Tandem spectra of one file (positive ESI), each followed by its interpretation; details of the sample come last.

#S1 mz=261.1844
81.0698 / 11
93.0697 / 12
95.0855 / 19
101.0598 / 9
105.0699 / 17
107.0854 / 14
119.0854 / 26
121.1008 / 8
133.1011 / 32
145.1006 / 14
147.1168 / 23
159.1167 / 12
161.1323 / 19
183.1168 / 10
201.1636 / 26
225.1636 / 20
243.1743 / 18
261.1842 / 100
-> Peaks explained: 201.1636 C15H21+, 133.1011 C10H13+, 119.0854 C9H11+. Ion formula C17H25O2+; adduct and structure open. May be an in-source fragment. Confidence 1.00. Observed at 5.7 min.

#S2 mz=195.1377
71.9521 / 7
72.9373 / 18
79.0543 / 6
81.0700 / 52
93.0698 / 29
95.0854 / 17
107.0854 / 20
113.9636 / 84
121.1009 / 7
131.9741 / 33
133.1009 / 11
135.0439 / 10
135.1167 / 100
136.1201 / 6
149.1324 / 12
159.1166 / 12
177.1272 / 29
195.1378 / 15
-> Assigned ions: 135.1167 C10H15+, 81.0700 C6H9+. C12H19O2+; most likely C12H18O2 as [M+H]+. No structure assigned. Class: Lactones. Confidence 0.96. Observed at 5.7 min.

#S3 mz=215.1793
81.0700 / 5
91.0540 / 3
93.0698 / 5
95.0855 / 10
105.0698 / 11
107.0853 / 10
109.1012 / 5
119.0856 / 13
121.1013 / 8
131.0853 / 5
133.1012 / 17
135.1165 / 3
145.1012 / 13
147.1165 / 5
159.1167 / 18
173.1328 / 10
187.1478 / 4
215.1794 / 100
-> Main product ions: 159.1167 C12H15+, 145.1012 C11H13+, 133.1012 C10H13+. Ion formula C16H23+; adduct and structure open. Confidence 1.00. Observed at 5.7 min.

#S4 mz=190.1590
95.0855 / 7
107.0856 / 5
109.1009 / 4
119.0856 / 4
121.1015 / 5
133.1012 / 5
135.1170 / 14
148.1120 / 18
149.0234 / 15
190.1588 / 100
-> Ion formula C13H20N+; adduct and structure open. Confidence 0.97. Observed at 5.5 min.

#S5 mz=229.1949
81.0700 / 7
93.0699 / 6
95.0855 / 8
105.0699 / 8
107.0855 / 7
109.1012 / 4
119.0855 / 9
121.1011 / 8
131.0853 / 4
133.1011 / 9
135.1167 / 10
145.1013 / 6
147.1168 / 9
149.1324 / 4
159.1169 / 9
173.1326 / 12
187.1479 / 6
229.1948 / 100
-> Fragment formulas: 173.1326 C13H17+, 147.1168 C11H15+, 135.1167 C10H15+, 133.1011 C10H13+. Ion formula C17H25+; adduct and structure open. Confidence 0.99. Observed at 5.7 min.

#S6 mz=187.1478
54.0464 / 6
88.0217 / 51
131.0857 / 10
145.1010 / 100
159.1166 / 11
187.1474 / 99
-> Peaks explained: 159.1166 C12H15+, 145.1010 C11H13+, 131.0857 C10H11+. Ion formula C14H19+; adduct and structure open. Confidence 1.00. Observed at 6.1 min.

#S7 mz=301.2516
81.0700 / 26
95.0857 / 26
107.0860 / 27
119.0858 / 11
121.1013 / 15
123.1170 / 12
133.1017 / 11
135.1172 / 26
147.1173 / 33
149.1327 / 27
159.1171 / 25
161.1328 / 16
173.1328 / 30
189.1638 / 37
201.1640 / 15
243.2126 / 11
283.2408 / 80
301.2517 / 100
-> Assigned ions: 283.2408 C21H31+, 189.1638 C14H21+. Ion formula C21H33O+; adduct and structure open. Class: Steroids and steroid derivatives. Confidence 1.00. Observed at 6.1 min.

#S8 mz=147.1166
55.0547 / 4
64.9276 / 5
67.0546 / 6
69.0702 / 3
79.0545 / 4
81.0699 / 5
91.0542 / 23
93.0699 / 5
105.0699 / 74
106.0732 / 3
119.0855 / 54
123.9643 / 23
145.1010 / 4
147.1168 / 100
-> Assigned ions: 119.0855 C9H11+, 105.0699 C8H9+, 91.0542 C7H7+. Ion formula C11H15+; adduct and structure open. Confidence 1.00. Observed at 5.8 min.

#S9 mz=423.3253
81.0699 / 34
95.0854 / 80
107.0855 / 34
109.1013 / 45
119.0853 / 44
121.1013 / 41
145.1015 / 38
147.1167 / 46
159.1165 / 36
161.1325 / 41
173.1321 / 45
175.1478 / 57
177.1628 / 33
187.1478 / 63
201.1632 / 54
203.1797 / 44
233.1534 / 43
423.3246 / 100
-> Fragments: 201.1632 C15H21+, 187.1478 C14H19+, 175.1478 C13H19+, 147.1167 C11H15+, 109.1013 C8H13+, 95.0854 C7H11+. Ion formula C29H43O2+; adduct and structure open. Confidence 1.00. Observed at 5.8 min.

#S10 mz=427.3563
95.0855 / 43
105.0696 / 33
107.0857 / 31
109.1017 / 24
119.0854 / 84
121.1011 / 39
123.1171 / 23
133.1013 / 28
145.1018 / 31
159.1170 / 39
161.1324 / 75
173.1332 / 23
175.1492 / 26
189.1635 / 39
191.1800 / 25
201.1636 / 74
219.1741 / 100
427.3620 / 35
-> Peaks explained: 219.1741 C15H23O+, 161.1324 C12H17+, 119.0854 C9H11+. Ion formula C29H47O2+; adduct and structure open. Class: Prenol lipids. Confidence 1.00. Observed at 5.9 min.

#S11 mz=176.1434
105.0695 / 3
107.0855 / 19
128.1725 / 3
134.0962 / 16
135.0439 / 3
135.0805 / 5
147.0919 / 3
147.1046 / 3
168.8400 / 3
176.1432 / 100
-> Fragments: 134.0962 C9H12N+, 107.0855 C8H11+, 105.0695 C8H9+. Ion formula C12H18N+; adduct and structure open. Confidence 0.99. Observed at 5.6 min.

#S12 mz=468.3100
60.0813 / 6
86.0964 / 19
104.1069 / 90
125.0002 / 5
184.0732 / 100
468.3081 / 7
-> Peaks explained: 184.0732 C5H15NO4P+, 125.0002 C2H6O4P+, 104.1069 C5H14NO+, 86.0964 C5H12N+, 60.0813 C3H10N+. Level 3: LPC 14:0 | C22H46NO7P | [M+H]+. Observed at 5.6 min.

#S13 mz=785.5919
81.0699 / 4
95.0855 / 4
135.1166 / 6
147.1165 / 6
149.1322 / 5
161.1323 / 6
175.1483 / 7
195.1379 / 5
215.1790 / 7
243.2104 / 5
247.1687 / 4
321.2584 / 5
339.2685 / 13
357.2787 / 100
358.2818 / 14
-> Peaks explained: 357.2787 C24H37O2+, 339.2685 C24H35O+. Ion formula C48H81O8+; adduct and structure open. Confidence 1.00. Observed at 5.8 min.
Chance of each structure for C24H40O4 [2M+H]+: Hyodeoxycholic acid, CC(CCC(=O)O)C1CCC2C3CC(O)C4CC(O)CCC4(C)C3CCC12C, p=0.08; ChenoDeoxyCholic acid, CC(CCC(=O)O)C1CCC2C3C(O)CC4CC(O)CCC4(C)C3CCC12C, p=0.07; Deoxycholic acid, CC(CCC(=O)O)C1CCC2C3CCC4CC(O)CCC4(C)C3CC(O)C12C, p=0.05; not listed, p=0.80

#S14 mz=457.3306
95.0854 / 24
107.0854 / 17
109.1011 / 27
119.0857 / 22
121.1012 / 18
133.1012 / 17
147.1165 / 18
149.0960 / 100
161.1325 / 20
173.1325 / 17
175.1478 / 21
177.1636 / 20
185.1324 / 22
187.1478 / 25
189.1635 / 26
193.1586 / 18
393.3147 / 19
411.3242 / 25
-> Assigned ions: 149.0960 C10H13O+, 109.1011 C8H13+. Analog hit: Betulonic acid | C=C(C)C1CCC2(C(=O)O)CCC3(C)C(CCC4C5(C)CCC(=O)C(C)(C)C5CCC43C)C12 | [M+H]+ | delta +1.9793 | +O -CH2. 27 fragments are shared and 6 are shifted. So [M+H]+ of C29H44O4. The scaffold is a hypothesis. Observed at 6.1 min.

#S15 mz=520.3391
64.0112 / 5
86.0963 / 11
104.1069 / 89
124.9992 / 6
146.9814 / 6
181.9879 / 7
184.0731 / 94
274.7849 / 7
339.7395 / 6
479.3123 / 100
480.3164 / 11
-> Fragments: 479.3123 C24H48O7P+, 184.0731 C5H15NO4P+, 104.1069 C5H14NO+, 86.0963 C5H12N+. Ion formula C26H51NO7P+; adduct and structure open. Class: Glycerophospholipids. Confidence 0.95. Observed at 6.1 min.

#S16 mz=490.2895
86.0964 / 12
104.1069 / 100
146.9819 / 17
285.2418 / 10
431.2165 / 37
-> Main product ions: 431.2165 C19H37NaO7P+, 104.1069 C5H14NO+. [M+Na]+ of LPC 14:0, C22H46NO7P; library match, given at the level the spectrum supports. Class: lysophosphatidylcholine. Observed at 5.6 min.

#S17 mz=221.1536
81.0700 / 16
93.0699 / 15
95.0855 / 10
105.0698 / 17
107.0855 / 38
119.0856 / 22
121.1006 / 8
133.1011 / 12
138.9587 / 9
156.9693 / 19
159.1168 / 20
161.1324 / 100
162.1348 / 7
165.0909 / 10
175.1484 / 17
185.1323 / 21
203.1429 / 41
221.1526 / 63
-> Fragment formulas: 203.1429 C14H19O+, 185.1323 C14H17+, 161.1324 C12H17+, 159.1168 C12H15+, 119.0856 C9H11+, 107.0855 C8H11+. Ion formula C14H21O2+; adduct and structure open. Confidence 1.00. Observed at 5.7 min.

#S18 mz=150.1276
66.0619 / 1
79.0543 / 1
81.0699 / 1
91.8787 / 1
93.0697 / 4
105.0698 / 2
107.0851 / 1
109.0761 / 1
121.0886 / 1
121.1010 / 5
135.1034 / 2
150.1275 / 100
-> Peaks explained: 121.1010 C9H13+, 107.0851 C8H11+, 105.0698 C8H9+, 93.0697 C7H9+, 81.0699 C6H9+, 79.0543 C6H7+. Ion formula C10H16N+; adduct and structure open. Confidence 1.00. Observed at 5.8 min.

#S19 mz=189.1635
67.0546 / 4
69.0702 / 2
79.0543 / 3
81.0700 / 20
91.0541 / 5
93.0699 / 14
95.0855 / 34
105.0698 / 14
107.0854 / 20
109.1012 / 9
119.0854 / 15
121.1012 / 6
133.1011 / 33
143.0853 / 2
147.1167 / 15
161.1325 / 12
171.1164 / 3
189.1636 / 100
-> Fragment formulas: 133.1011 C10H13+, 95.0855 C7H11+. Ion formula C14H21+; adduct and structure open. Confidence 1.00. Observed at 5.7 min.

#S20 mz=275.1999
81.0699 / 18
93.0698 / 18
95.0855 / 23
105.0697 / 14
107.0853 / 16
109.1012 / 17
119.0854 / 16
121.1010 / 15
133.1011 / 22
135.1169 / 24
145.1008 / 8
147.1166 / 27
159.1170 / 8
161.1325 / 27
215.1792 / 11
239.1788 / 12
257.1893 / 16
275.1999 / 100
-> Assigned ions: 161.1325 C12H17+, 147.1166 C11H15+, 135.1169 C10H15+, 95.0855 C7H11+. Ion formula C18H27O2+; adduct and structure open. Confidence 1.00. Observed at 5.7 min.

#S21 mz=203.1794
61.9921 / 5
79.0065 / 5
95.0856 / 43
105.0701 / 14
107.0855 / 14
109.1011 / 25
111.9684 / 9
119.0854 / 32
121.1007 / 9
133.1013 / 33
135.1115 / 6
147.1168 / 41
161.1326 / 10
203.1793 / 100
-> Fragments: 147.1168 C11H15+, 133.1013 C10H13+, 119.0854 C9H11+, 95.0856 C7H11+. Ion formula C15H23+; adduct and structure open. Confidence 1.00. Observed at 5.5 min.

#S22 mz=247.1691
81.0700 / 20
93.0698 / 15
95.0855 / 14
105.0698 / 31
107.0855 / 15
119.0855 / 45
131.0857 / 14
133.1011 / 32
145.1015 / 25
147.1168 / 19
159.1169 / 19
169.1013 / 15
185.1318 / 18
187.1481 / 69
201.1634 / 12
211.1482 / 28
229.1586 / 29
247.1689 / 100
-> Fragment formulas: 229.1586 C16H21O+, 211.1482 C16H19+, 187.1481 C14H19+, 133.1011 C10H13+, 119.0855 C9H11+, 105.0698 C8H9+. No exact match. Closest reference: 7-methylidene-10-oxo-4-propan-2-ylundec-5-enoic acid, C=C(C=CC(CCC(=O)O)C(C)C)CCC(C)=O ([M+H-H2O]+ 235.1693), shifted by +12.0000 (+C). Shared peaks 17, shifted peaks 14. Ion formula C16H23O2+. Treat the relationship as a lead only. Observed at 5.7 min.

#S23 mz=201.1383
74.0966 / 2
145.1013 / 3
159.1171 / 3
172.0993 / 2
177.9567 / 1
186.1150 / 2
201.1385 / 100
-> Fragment formulas: 159.1171 C12H15+, 145.1013 C11H13+, 74.0966 C4H12N+. Ion formula C13H17N2+; adduct and structure open. Confidence 0.96. Observed at 6.1 min.

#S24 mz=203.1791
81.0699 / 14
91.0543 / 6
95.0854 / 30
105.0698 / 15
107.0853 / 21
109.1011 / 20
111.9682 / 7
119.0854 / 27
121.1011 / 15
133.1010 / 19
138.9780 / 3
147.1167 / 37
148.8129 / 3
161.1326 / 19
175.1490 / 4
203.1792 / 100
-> Assigned ions: 147.1167 C11H15+, 95.0854 C7H11+. Ion formula C15H23+; adduct and structure open. Confidence 1.00. Observed at 5.8 min.

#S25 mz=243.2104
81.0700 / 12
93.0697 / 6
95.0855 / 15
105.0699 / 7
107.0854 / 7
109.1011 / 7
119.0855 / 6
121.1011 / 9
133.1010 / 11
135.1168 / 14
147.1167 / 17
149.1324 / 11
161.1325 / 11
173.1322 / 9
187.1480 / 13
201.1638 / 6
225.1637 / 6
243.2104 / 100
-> Assigned ions: 187.1480 C14H19+, 149.1324 C11H17+, 147.1167 C11H15+, 135.1168 C10H15+, 95.0855 C7H11+, 81.0700 C6H9+. Ion formula C18H27+; adduct and structure open. Confidence 1.00. Observed at 5.8 min.

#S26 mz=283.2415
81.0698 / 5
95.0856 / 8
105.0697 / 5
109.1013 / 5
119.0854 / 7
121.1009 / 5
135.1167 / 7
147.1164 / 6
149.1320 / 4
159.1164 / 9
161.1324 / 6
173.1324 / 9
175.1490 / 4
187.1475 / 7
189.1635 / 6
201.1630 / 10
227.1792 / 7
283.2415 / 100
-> Fragment formulas: 227.1792 C17H23+, 201.1630 C15H21+, 173.1324 C13H17+, 159.1164 C12H15+, 135.1167 C10H15+, 95.0856 C7H11+. Ion formula C21H31+; adduct and structure open. Confidence 0.95. Observed at 6.1 min.
Chance of each structure for C21H34O2 [M+H-2H2O]+: C=CC1CCC2C3C(O)CC4CC(O)CCC4(C)C3CCC12C, p=0.16; C=CC1CCC2C3CCC4CC(O)CCC4(C)C3CC(O)C12C, p=0.09; not listed, p=0.75

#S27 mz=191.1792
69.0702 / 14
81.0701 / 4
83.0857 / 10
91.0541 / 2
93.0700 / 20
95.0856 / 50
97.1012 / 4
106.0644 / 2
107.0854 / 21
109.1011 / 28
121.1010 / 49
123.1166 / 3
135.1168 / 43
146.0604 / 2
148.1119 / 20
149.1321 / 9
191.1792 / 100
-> Fragments: 135.1168 C10H15+, 121.1010 C9H13+, 95.0856 C7H11+. Ion formula C14H23+; adduct and structure open. Confidence 1.00. Observed at 5.6 min.

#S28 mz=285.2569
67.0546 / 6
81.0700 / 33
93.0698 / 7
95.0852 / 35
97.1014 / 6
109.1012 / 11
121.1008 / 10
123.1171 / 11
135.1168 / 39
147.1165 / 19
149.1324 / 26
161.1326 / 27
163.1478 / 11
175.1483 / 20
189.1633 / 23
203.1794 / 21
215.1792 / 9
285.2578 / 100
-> Fragments: 161.1326 C12H17+, 135.1168 C10H15+, 95.0852 C7H11+, 81.0700 C6H9+. Ion formula C21H33+; adduct and structure open. Class: Steroids and steroid derivatives. Confidence 1.00. Observed at 6.0 min.
Chance of each structure: pregnanediol, CC(O)C1CCC2C3CCC4CC(O)CCC4(C)C3CCC12C as [M+H-2H2O]+, p=0.46; 5alpha-pregnene-3beta-ol, C=CC1CCC2C3CCC4CC(O)CCC4(C)C3CCC12C as [M+H-H2O]+, p=0.04; not listed, p=0.50

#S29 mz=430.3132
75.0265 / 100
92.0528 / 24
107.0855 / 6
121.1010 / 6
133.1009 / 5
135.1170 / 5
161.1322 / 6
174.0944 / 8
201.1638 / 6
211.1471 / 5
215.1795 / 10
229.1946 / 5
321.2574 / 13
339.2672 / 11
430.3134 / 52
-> Fragment formulas: 92.0528 C3H10NS+, 75.0265 C3H7S+. Tentative composition C27H44NOS+. Confidence 0.81. Observed at 5.9 min.

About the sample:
Species: Rattus
MS platform: Q Exactive
Preparation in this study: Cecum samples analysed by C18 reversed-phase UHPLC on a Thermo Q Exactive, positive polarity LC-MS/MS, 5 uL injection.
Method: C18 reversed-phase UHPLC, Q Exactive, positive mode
Material: cecum
Data set: SEED - Rat Cecum
